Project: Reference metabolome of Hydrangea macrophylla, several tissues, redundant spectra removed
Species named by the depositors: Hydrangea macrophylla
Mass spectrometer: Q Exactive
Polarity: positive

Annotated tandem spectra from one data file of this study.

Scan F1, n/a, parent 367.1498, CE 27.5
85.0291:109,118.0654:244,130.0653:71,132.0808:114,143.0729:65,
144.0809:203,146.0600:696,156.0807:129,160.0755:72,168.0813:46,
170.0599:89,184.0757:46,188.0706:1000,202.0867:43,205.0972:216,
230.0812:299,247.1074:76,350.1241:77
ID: Formula C17H22N2O7, ion [M+H]+. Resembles 1-beta-D-Glucopyranosyl-L-tryptophan (NC(Cc1cn(C2OC(CO)C(O)C(O)C2O)c2ccccc12)C(=O)O) but not peak for peak; possibly an isomer. Belongs to Nucleosides, nucleotides, and analogues / Nucleoside and nucleotide analogues.
Peak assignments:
  85.0291 C4H5O2+
  118.0654 C8H8N+
  130.0653 C9H8N+
  132.0808 C9H10N+
  144.0809 C10H10N+
  146.0600 C9H8NO+
  156.0807 C11H10N+
  160.0755 C10H10NO+
  168.0813 C12H10N+
  170.0599 C11H8NO+
  184.0757 C12H10NO+
  188.0706 C11H10NO2+
  202.0867 C12H12NO2+
  230.0812 C13H12NO3+

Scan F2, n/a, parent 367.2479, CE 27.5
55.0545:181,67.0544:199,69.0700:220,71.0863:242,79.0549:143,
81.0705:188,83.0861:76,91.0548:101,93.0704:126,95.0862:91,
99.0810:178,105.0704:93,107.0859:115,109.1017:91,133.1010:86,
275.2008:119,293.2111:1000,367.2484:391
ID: Composition C21H35O5+; not identified further.
Peak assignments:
  55.0545 C4H7+
  67.0544 C5H7+
  69.0700 C5H9+
  71.0863 C5H11+
  79.0549 C6H7+
  81.0705 C6H9+
  83.0861 C6H11+
  91.0548 C7H7+
  93.0704 C7H9+
  95.0862 C7H11+
  99.0810 C6H11O+
  105.0704 C8H9+
  107.0859 C8H11+
  109.1017 C8H13+
  133.1010 C10H13+
  275.2008 C18H27O2+ (C3H8O3 lost)
  293.2111 C18H29O3+ (C3H6O2 lost)
  367.2484 precursor

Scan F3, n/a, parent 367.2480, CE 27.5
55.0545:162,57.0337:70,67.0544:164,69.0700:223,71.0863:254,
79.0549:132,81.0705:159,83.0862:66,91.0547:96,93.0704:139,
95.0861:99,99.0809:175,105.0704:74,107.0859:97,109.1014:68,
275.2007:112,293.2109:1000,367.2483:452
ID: Composition C21H35O5+; not identified further.
Peak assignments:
  55.0545 C4H7+
  57.0337 C3H5O+
  67.0544 C5H7+
  69.0700 C5H9+
  71.0863 C5H11+
  79.0549 C6H7+
  81.0705 C6H9+
  83.0862 C6H11+
  91.0547 C7H7+
  93.0704 C7H9+
  95.0861 C7H11+
  99.0809 C6H11O+
  105.0704 C8H9+
  107.0859 C8H11+
  109.1014 C8H13+
  275.2007 C18H27O2+ (C3H8O3 lost)
  293.2109 C18H29O3+ (C3H6O2 lost)
  367.2483 precursor

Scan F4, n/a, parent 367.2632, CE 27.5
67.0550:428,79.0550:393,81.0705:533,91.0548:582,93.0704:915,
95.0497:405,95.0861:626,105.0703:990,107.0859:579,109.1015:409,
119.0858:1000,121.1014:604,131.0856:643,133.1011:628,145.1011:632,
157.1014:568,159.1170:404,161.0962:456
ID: Composition C25H35O2+; not identified further. Class: Prenol lipids.
Peak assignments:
  67.0550 C5H7+
  79.0550 C6H7+
  81.0705 C6H9+
  91.0548 C7H7+
  93.0704 C7H9+
  95.0497 C6H7O+
  95.0861 C7H11+
  105.0703 C8H9+
  107.0859 C8H11+
  109.1015 C8H13+
  119.0858 C9H11+
  121.1014 C9H13+
  131.0856 C10H11+
  133.1011 C10H13+
  145.1011 C11H13+
  157.1014 C12H13+
  159.1170 C12H15+
  161.0962 C11H13O+

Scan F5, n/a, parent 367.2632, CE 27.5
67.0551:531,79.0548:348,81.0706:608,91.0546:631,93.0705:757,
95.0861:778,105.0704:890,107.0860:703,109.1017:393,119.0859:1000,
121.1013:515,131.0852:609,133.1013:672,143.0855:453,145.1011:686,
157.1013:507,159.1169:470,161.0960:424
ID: Composition C25H35O2+; not identified further. Class: Prenol lipids.
Structure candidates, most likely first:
  CC(C=O)=CC=CC=C(C)C=CC=C(C)C=CC1C(C)=CC(O)CC1(C)C as [M+H]+ 0.19
  CC(C=O)=CC=CC=C(C)C=CC=C(C)C=CC1(O)C(C)(C)CCCC1(C)O as [M+H-H2O]+ 0.08
  none of these 0.73
Peak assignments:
  67.0551 C5H7+
  79.0548 C6H7+
  81.0706 C6H9+
  91.0546 C7H7+
  93.0705 C7H9+
  95.0861 C7H11+
  105.0704 C8H9+
  107.0860 C8H11+
  109.1017 C8H13+
  119.0859 C9H11+
  121.1013 C9H13+
  131.0852 C10H11+
  133.1013 C10H13+
  143.0855 C11H11+
  145.1011 C11H13+
  157.1013 C12H13+
  159.1169 C12H15+
  161.0960 C11H13O+

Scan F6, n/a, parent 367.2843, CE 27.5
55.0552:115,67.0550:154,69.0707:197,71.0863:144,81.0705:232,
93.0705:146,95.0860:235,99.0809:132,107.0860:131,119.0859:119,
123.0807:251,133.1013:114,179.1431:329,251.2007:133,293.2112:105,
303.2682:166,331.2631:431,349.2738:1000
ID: C22H39O4+; most likely C22H38O4 as [M+H]+. No structure assigned.
Peak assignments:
  55.0552 C4H7+
  67.0550 C5H7+
  69.0707 C5H9+
  71.0863 C5H11+
  81.0705 C6H9+
  93.0705 C7H9+
  95.0860 C7H11+
  99.0809 C6H11O+
  107.0860 C8H11+
  119.0859 C9H11+
  123.0807 C8H11O+
  133.1013 C10H13+
  179.1431 C12H19O+
  251.2007 C16H27O2+
  293.2112 C18H29O3+ (C4H10O lost)
  303.2682 C21H35O+ (CH2O2 + H2O lost)
  331.2631 C22H35O2+ (2 H2O lost)
  349.2738 C22H37O3+ (H2O lost)

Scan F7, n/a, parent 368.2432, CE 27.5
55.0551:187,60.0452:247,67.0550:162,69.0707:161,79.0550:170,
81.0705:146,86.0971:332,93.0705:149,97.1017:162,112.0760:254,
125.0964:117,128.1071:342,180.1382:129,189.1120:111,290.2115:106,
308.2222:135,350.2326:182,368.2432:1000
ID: Composition C20H34NO5+; not identified further.
Peak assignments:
  55.0551 C4H7+
  60.0452 C2H6NO+
  67.0550 C5H7+
  69.0707 C5H9+
  79.0550 C6H7+
  81.0705 C6H9+
  86.0971 C5H12N+
  93.0705 C7H9+
  97.1017 C7H13+
  112.0760 C6H10NO+
  125.0964 C8H13O+
  128.1071 C7H14NO+
  180.1382 C11H18NO+
  189.1120 C9H17O4+
  290.2115 C18H28NO2+ (C2H6O3 lost)
  308.2222 C18H30NO3+ (C2H4O2 lost)
  350.2326 C20H32NO4+ (H2O lost)
  368.2432 precursor

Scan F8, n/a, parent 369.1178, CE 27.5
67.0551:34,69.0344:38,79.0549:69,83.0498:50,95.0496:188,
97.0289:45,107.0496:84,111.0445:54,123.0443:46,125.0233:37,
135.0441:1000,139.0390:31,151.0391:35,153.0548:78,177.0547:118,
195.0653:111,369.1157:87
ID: Composition C17H21O9+; not identified further.
Peak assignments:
  79.0549 C6H7+
  83.0498 C5H7O+
  95.0496 C6H7O+
  97.0289 C5H5O2+
  107.0496 C7H7O+
  111.0445 C6H7O2+
  123.0443 C7H7O2+
  135.0441 C8H7O2+
  153.0548 C8H9O3+
  177.0547 C10H9O3+
  195.0653 C10H11O4+
  369.1157 precursor

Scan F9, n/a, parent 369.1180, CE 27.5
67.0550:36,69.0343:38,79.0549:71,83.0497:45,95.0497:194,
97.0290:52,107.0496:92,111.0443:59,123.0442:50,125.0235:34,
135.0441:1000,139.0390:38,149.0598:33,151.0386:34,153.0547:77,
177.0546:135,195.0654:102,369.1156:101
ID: Composition C17H21O9+; not identified further.
Peak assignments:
  79.0549 C6H7+
  83.0497 C5H7O+
  95.0497 C6H7O+
  97.0290 C5H5O2+
  107.0496 C7H7O+
  111.0443 C6H7O2+
  123.0442 C7H7O2+
  135.0441 C8H7O2+
  153.0547 C8H9O3+
  177.0546 C10H9O3+
  195.0654 C10H11O4+
  369.1156 precursor

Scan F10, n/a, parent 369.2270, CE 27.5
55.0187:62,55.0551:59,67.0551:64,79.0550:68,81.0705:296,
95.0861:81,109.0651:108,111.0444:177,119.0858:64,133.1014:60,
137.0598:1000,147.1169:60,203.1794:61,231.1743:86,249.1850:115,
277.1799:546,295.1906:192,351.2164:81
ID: Composition C20H33O6+; not identified further.
Peak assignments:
  55.0187 C3H3O+
  55.0551 C4H7+
  67.0551 C5H7+
  79.0550 C6H7+
  81.0705 C6H9+
  95.0861 C7H11+
  109.0651 C7H9O+
  111.0444 C6H7O2+
  119.0858 C9H11+
  133.1014 C10H13+
  137.0598 C8H9O2+
  147.1169 C11H15+
  203.1794 C15H23+
  231.1743 C16H23O+
  249.1850 C16H25O2+
  277.1799 C17H25O3+ (C3H8O3 lost)
  295.1906 C17H27O4+ (C3H6O2 lost)

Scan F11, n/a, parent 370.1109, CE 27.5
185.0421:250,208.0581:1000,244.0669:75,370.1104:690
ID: C14H21NNaO9+; most likely C14H21NO9 as [M+Na]+. No structure assigned.
Structure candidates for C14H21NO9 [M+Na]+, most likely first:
  Didemethylsimmondsin, N#CC=C1C(OC2OC(CO)C(O)C(O)C2O)CC(O)C(O)C1O 0.24
  none of these 0.76
Peak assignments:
  185.0421 C6H10NaO5+
  208.0581 C8H11NNaO4+
  244.0669 C6H14NO9+
  370.1104 precursor

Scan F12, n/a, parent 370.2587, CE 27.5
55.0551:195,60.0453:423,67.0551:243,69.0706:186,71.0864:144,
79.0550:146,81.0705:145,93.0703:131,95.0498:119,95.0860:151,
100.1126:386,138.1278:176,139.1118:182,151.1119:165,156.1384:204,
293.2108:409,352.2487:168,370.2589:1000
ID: Composition C20H36NO5+; not identified further.
Peak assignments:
  55.0551 C4H7+
  60.0453 C2H6NO+
  67.0551 C5H7+
  69.0706 C5H9+
  71.0864 C5H11+
  79.0550 C6H7+
  81.0705 C6H9+
  93.0703 C7H9+
  95.0498 C6H7O+
  95.0860 C7H11+
  100.1126 C6H14N+
  138.1278 C9H16N+
  139.1118 C9H15O+
  151.1119 C10H15O+
  156.1384 C9H18NO+
  352.2487 C20H34NO4+ (H2O lost)
  370.2589 precursor

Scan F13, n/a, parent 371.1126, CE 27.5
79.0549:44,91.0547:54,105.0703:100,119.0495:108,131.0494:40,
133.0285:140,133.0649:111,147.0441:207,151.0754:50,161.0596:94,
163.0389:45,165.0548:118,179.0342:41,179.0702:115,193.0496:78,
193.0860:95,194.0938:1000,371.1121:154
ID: C20H19O7+; most likely C20H18O7 as [M+H]+. No structure assigned. Class: Coumarinolignans.
Peak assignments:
  79.0549 C6H7+
  91.0547 C7H7+
  105.0703 C8H9+
  119.0495 C8H7O+
  131.0494 C9H7O+
  133.0285 C8H5O2+
  133.0649 C9H9O+
  147.0441 C9H7O2+
  151.0754 C9H11O2+
  161.0596 C10H9O2+
  163.0389 C9H7O3+
  165.0548 C9H9O3+
  179.0342 C9H7O4+
  179.0702 C10H11O3+
  193.0496 C10H9O4+
  193.0860 C11H13O3+
  194.0938 C11H14O3+•
  371.1121 precursor

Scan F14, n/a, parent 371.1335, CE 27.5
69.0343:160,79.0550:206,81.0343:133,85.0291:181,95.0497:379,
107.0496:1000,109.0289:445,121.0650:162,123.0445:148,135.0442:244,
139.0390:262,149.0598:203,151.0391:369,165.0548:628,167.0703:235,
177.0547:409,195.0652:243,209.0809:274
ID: Composition C17H23O9+; not identified further.
Peak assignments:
  69.0343 C4H5O+
  79.0550 C6H7+
  81.0343 C5H5O+
  85.0291 C4H5O2+
  95.0497 C6H7O+
  107.0496 C7H7O+
  109.0289 C6H5O2+
  121.0650 C8H9O+
  123.0445 C7H7O2+
  135.0442 C8H7O2+
  139.0390 C7H7O3+
  149.0598 C9H9O2+
  151.0391 C8H7O3+
  165.0548 C9H9O3+
  167.0703 C9H11O3+
  177.0547 C10H9O3+
  195.0652 C10H11O4+
  209.0809 C11H13O4+

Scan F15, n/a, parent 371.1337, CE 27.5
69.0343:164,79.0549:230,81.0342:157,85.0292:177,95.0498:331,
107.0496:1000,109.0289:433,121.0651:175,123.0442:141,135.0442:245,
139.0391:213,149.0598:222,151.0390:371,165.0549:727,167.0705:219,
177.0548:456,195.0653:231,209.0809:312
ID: Composition C17H23O9+; not identified further.
Peak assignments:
  69.0343 C4H5O+
  79.0549 C6H7+
  81.0342 C5H5O+
  85.0292 C4H5O2+
  95.0498 C6H7O+
  107.0496 C7H7O+
  109.0289 C6H5O2+
  121.0651 C8H9O+
  123.0442 C7H7O2+
  135.0442 C8H7O2+
  139.0391 C7H7O3+
  149.0598 C9H9O2+
  151.0390 C8H7O3+
  165.0549 C9H9O3+
  167.0705 C9H11O3+
  177.0548 C10H9O3+
  195.0653 C10H11O4+
  209.0809 C11H13O4+

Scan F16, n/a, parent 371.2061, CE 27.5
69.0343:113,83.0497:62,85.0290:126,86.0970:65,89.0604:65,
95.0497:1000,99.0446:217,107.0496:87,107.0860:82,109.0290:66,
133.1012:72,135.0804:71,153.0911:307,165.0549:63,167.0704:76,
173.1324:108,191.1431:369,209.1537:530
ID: C19H31O7+; most likely C19H30O7 as [M+H]+. No structure assigned.
Peak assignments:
  69.0343 C4H5O+
  83.0497 C5H7O+
  85.0290 C4H5O2+
  89.0604 C4H9O2+
  95.0497 C6H7O+
  99.0446 C5H7O2+
  107.0496 C7H7O+
  107.0860 C8H11+
  109.0290 C6H5O2+
  133.1012 C10H13+
  135.0804 C9H11O+
  153.0911 C9H13O2+
  165.0549 C9H9O3+
  167.0704 C9H11O3+
  173.1324 C13H17+
  191.1431 C13H19O+
  209.1537 C13H21O2+

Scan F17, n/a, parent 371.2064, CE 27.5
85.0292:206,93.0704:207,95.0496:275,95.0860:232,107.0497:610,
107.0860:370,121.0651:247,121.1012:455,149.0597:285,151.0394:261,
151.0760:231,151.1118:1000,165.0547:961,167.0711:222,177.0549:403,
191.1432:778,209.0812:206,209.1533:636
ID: Composition C19H31O7+; not identified further.
Peak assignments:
  85.0292 C4H5O2+
  93.0704 C7H9+
  95.0496 C6H7O+
  95.0860 C7H11+
  107.0497 C7H7O+
  107.0860 C8H11+
  121.0651 C8H9O+
  121.1012 C9H13+
  149.0597 C9H9O2+
  151.0394 C8H7O3+
  151.0760 C9H11O2+
  151.1118 C10H15O+
  165.0547 C9H9O3+
  167.0711 C9H11O3+
  177.0549 C10H9O3+
  191.1432 C13H19O+
  209.0812 C11H13O4+
  209.1533 C13H21O2+

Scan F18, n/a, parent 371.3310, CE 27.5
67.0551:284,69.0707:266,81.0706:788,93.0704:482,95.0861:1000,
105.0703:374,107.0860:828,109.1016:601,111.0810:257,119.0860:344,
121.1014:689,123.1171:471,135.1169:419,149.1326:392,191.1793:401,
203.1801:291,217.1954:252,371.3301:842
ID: Composition C26H43O+; not identified further.
Peak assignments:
  67.0551 C5H7+
  69.0707 C5H9+
  81.0706 C6H9+
  93.0704 C7H9+
  95.0861 C7H11+
  105.0703 C8H9+
  107.0860 C8H11+
  109.1016 C8H13+
  111.0810 C7H11O+
  119.0860 C9H11+
  121.1014 C9H13+
  123.1171 C9H15+
  135.1169 C10H15+
  149.1326 C11H17+
  191.1793 C14H23+
  203.1801 C15H23+
  217.1954 C16H25+
  371.3301 precursor

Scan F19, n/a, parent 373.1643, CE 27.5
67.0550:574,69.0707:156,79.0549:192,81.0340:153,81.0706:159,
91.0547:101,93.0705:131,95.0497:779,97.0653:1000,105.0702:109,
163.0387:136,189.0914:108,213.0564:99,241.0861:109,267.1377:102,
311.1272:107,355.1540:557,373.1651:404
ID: Composition C21H25O6+; not identified further.
Peak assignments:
  67.0550 C5H7+
  69.0707 C5H9+
  79.0549 C6H7+
  81.0340 C5H5O+
  81.0706 C6H9+
  91.0547 C7H7+
  93.0705 C7H9+
  95.0497 C6H7O+
  97.0653 C6H9O+
  105.0702 C8H9+
  163.0387 C9H7O3+
  189.0914 C12H13O2+
  241.0861 C15H13O3+
  267.1377 C18H19O2+
  355.1540 C21H23O5+ (H2O lost)
  373.1651 precursor

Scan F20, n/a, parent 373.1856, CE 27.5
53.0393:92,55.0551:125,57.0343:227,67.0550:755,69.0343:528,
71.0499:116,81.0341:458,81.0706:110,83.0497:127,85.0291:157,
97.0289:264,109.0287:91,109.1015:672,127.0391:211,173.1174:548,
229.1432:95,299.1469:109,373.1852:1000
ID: Composition C18H29O8+; not identified further.
Peak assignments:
  53.0393 C4H5+
  55.0551 C4H7+
  57.0343 C3H5O+
  67.0550 C5H7+
  69.0343 C4H5O+
  71.0499 C4H7O+
  81.0341 C5H5O+
  81.0706 C6H9+
  83.0497 C5H7O+
  85.0291 C4H5O2+
  97.0289 C5H5O2+
  109.0287 C6H5O2+
  109.1015 C8H13+
  127.0391 C6H7O3+
  173.1174 C9H17O3+
  229.1432 C12H21O4+
  373.1852 precursor

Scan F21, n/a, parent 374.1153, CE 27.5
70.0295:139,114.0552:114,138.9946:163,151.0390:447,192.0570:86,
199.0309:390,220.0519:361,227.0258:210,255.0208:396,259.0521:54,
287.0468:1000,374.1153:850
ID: C20H21ClNO4+; most likely C20H20ClNO4 as [M+H]+. No structure assigned. Class: Benzene and substituted derivatives.
Structure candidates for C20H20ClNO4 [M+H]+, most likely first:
  COc1cc(C(=CC(=O)N2CCOCC2)c2ccc(Cl)cc2)ccc1O 0.48
  COc1ccc(C(=CC(=O)N2CCOCC2)c2ccc(Cl)cc2)cc1O 0.04
  none of these 0.48
Peak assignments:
  70.0295 C3H4NO+
  114.0552 C5H8NO2+
  138.9946 C7H4ClO+
  151.0390 C8H7O3+
  192.0570 C11H11ClN+
  199.0309 C13H8Cl+
  220.0519 C15H8O2+•
  227.0258 C14H8ClO+
  255.0208 C15H8ClO2+
  259.0521 C15H12ClO2+
  287.0468 C16H12ClO3+ (C4H9NO lost)
  374.1153 precursor

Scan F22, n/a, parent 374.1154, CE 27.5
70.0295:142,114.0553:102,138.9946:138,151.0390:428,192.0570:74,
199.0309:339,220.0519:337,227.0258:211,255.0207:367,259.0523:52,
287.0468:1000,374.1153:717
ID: C20H21ClNO4+; most likely C20H20ClNO4 as [M+H]+. No structure assigned. Class: Benzene and substituted derivatives.
Structure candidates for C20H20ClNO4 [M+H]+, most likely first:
  COc1cc(C(=CC(=O)N2CCOCC2)c2ccc(Cl)cc2)ccc1O 0.48
  COc1ccc(C(=CC(=O)N2CCOCC2)c2ccc(Cl)cc2)cc1O 0.04
  none of these 0.48
Peak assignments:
  70.0295 C3H4NO+
  114.0553 C5H8NO2+
  138.9946 C7H4ClO+
  151.0390 C8H7O3+
  192.0570 C11H11ClN+
  199.0309 C13H8Cl+
  220.0519 C15H8O2+•
  227.0258 C14H8ClO+
  255.0207 C15H8ClO2+
  259.0523 C15H12ClO2+
  287.0468 C16H12ClO3+ (C4H9NO lost)
  374.1153 precursor

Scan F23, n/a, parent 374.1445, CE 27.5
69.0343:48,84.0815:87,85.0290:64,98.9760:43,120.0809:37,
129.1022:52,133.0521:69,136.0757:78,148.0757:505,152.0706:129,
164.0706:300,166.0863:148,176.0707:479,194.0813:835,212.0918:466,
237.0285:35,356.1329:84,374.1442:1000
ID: Composition C16H24NO9+; not identified further.
Peak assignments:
  69.0343 C4H5O+
  84.0815 C5H10N+
  85.0290 C4H5O2+
  120.0809 C8H10N+
  136.0757 C8H10NO+
  148.0757 C9H10NO+
  152.0706 C8H10NO2+
  164.0706 C9H10NO2+
  166.0863 C9H12NO2+
  176.0707 C10H10NO2+
  194.0813 C10H12NO3+
  212.0918 C10H14NO4+
  374.1442 precursor

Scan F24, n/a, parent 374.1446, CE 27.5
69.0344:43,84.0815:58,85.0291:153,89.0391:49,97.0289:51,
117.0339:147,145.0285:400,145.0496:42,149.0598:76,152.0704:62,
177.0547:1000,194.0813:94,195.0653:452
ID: Composition C16H24NO9+; not identified further. Class: Organooxygen compounds.
Peak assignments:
  69.0344 C4H5O+
  85.0291 C4H5O2+
  89.0391 C7H5+
  97.0289 C5H5O2+
  117.0339 C8H5O+
  145.0285 C9H5O2+
  145.0496 C6H9O4+
  149.0598 C9H9O2+
  152.0704 C8H10NO2+
  177.0547 C10H9O3+
  194.0813 C10H12NO3+
  195.0653 C10H11O4+

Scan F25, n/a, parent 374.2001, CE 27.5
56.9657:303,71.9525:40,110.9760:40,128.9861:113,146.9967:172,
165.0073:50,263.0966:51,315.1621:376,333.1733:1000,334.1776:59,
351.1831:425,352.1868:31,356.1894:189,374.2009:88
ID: Not annotated.

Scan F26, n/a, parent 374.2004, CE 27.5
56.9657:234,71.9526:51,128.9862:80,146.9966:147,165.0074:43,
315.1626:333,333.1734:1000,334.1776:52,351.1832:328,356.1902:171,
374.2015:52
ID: Unknown.

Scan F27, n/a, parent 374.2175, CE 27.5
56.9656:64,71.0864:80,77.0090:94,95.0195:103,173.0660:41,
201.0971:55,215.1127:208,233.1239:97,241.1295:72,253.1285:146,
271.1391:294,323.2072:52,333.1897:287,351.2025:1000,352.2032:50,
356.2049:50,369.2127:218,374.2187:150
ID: No annotation.

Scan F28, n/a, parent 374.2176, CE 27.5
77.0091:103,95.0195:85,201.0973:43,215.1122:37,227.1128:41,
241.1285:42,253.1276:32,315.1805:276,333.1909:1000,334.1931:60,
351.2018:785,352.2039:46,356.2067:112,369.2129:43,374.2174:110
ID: Unknown.

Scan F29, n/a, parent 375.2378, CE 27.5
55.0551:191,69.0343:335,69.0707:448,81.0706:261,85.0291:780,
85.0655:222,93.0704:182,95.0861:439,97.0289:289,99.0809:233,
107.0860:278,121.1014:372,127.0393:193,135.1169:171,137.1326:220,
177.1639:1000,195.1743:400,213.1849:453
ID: Composition C19H35O7+; not identified further.
Peak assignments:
  55.0551 C4H7+
  69.0343 C4H5O+
  69.0707 C5H9+
  81.0706 C6H9+
  85.0291 C4H5O2+
  85.0655 C5H9O+
  93.0704 C7H9+
  95.0861 C7H11+
  97.0289 C5H5O2+
  99.0809 C6H11O+
  107.0860 C8H11+
  121.1014 C9H13+
  127.0393 C6H7O3+
  135.1169 C10H15+
  137.1326 C10H17+
  177.1639 C13H21+
  195.1743 C13H23O+
  213.1849 C13H25O2+
